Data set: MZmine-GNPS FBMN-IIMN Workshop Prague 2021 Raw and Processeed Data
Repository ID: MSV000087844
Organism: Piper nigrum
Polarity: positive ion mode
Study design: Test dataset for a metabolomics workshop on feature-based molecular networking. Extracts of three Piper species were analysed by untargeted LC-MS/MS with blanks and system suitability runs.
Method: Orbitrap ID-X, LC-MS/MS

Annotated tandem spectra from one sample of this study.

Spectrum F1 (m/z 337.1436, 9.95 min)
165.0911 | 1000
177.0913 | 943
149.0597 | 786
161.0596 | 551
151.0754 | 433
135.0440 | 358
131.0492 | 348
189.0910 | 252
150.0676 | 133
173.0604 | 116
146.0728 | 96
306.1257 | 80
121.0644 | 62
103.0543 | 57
The ion is C21H21O4+. Confidence 0.97.
Peak formulas, by exact mass: 189.0910 C12H13O2+; 177.0913 C11H13O2+; 165.0911 C10H13O2+; 161.0596 C10H9O2+; 151.0754 C9H11O2+; 150.0676 C9H10O2+•; 149.0597 C9H9O2+; 135.0440 C8H7O2+; 131.0492 C9H7O+; 121.0644 C8H9O+; 103.0543 C8H7+

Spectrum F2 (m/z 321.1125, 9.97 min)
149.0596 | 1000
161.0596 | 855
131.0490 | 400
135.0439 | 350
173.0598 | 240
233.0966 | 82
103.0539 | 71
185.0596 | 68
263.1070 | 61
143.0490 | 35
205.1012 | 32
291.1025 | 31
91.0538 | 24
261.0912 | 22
The ion is C20H17O4+. Confidence 0.99.
Peak formulas, by exact mass: 185.0596 C12H9O2+; 173.0598 C11H9O2+; 161.0596 C10H9O2+; 149.0596 C9H9O2+; 135.0439 C8H7O2+; 131.0490 C9H7O+; 103.0539 C8H7+

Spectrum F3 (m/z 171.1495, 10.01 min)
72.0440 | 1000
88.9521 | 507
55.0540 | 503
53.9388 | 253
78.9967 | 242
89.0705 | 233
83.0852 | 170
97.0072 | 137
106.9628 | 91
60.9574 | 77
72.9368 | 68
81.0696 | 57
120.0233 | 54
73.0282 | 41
Ion C9H19N2O+, likely [M+H]+ of C9H18N2O; structure open. Confidence 0.95.
Peak formulas, by exact mass: 89.0705 C3H9N2O+ (loss of C6H10); 83.0852 C6H11+ (loss of C3H8N2O); 81.0696 C6H9+ (loss of C3H10N2O); 72.0440 C3H6NO+ (loss of C6H13N); 55.0540 C4H7+
Possible structures for C9H18N2O [M+H]+ (probability): 3-Cyclohexyl-1,1-dimethylurea, CN(C)C(=O)NC1CCCCC1: 45%; not listed: 55%
